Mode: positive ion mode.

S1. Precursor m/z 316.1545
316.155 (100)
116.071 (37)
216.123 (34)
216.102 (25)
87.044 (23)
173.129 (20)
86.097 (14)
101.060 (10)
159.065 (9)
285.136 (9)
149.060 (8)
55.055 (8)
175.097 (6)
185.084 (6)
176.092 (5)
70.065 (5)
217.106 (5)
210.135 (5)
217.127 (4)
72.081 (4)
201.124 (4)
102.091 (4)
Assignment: Composition C18H22NO4+; not identified further. Retention time: 1.7 min.
Peaks: 55.055 C4H7+; 70.065 C4H8N+; 72.081 C4H10N+; 86.097 C5H12N+; 87.044 C4H7O2+; 101.060 C5H9O2+; 102.091 C5H12NO+; 116.071 C5H10NO2+; 149.060 C9H9O2+; 159.065 C7H11O4+; 175.097 C8H15O4+; 176.092 C7H14NO4+; 185.084 C12H11NO+•; 216.102 C13H14NO2+; 216.123 C10H18NO4+; 285.136 C17H19NO3+•; 316.155 C18H22NO4+ (precursor)

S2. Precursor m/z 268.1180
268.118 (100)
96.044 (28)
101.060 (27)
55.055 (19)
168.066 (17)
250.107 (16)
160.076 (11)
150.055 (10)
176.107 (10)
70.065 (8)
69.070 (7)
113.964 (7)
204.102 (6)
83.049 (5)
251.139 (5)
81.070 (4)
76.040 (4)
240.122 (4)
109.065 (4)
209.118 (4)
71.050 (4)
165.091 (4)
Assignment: Composition C13H18NO5+; not identified further. Retention time: 1.8 min.
Peaks: 55.055 C4H7+; 69.070 C5H9+; 70.065 C4H8N+; 71.050 C4H7O+; 76.040 C2H6NO2+; 81.070 C6H9+; 83.049 C5H7O+; 96.044 C5H6NO+; 101.060 C5H9O2+; 109.065 C7H9O+; 150.055 C8H8NO2+; 160.076 C10H10NO+; 165.091 C10H13O2+; 168.066 C8H10NO3+; 176.107 C11H14NO+; 204.102 C12H14NO2+; 209.118 C12H17O3+; 250.107 C13H16NO4+; 268.118 C13H18NO5+ (precursor)

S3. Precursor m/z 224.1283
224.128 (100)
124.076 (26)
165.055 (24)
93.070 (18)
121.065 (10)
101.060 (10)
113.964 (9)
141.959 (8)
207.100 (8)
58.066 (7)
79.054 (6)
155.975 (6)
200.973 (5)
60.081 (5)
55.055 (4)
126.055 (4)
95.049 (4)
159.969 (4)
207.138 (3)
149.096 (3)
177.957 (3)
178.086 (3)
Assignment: Composition C12H18NO3+; not identified further. Retention time: 1.8 min.
Peaks: 55.055 C4H7+; 58.066 C3H8N+; 60.081 C3H10N+; 79.054 C6H7+; 93.070 C7H9+; 95.049 C6H7O+; 101.060 C5H9O2+; 121.065 C8H9O+; 124.076 C7H10NO+; 126.055 C6H8NO2+; 149.096 C10H13O+; 165.055 C9H9O3+; 178.086 C10H12NO2+; 224.128 C12H18NO3+ (precursor)

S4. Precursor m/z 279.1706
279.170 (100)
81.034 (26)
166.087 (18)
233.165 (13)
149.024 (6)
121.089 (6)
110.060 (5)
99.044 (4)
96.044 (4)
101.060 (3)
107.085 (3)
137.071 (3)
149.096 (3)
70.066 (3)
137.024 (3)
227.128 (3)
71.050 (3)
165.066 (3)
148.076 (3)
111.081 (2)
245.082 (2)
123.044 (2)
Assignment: C15H23N2O3+; most likely C15H22N2O3 as [M+H]+. No structure assigned. Retention time: 1.8 min.
Peaks: 70.066 C4H8N+; 71.050 C4H7O+; 81.034 C5H5O+; 96.044 C5H6NO+; 99.044 C5H7O2+; 101.060 C5H9O2+; 107.085 C8H11+; 110.060 C6H8NO+; 111.081 C7H11O+; 121.089 C8H11N+•; 123.044 C7H7O2+; 137.024 C7H5O3+; 137.071 C7H9N2O+; 148.076 C9H10NO+; 149.024 C8H5O3+; 149.096 C10H13O+; 165.066 C8H9N2O2+; 166.087 C9H12NO2+; 233.165 C14H21N2O+; 279.170 C15H23N2O3+ (precursor)

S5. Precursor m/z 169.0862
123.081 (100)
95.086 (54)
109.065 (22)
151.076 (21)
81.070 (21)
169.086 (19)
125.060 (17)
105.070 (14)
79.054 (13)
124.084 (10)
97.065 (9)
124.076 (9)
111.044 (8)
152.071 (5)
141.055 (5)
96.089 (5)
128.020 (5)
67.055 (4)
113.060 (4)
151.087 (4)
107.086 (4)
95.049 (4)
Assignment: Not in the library, but it fragments like Terrein (CCCC1CC(=O)C(=O)C1=O) offset by +14.0157 = +CH2. Ion C9H13O3+, neutral C9H12O3. The link is tentative. Retention time: 1.8 min.
Peaks: 67.055 C5H7+; 79.054 C6H7+; 81.070 C6H9+; 95.049 C6H7O+; 95.086 C7H11+; 97.065 C6H9O+; 105.070 C8H9+; 107.086 C8H11+; 109.065 C7H9O+; 111.044 C6H7O2+; 123.081 C8H11O+; 125.060 C7H9O2+; 151.076 C9H11O2+; 169.086 C9H13O3+ (precursor)

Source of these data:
Sample origin: Homo sapiens
Mass spectrometer: Q Exactive
Study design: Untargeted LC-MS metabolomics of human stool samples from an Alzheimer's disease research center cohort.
Sample: material: stool
Dataset: U19 Stanford ADRC Samples
Accession: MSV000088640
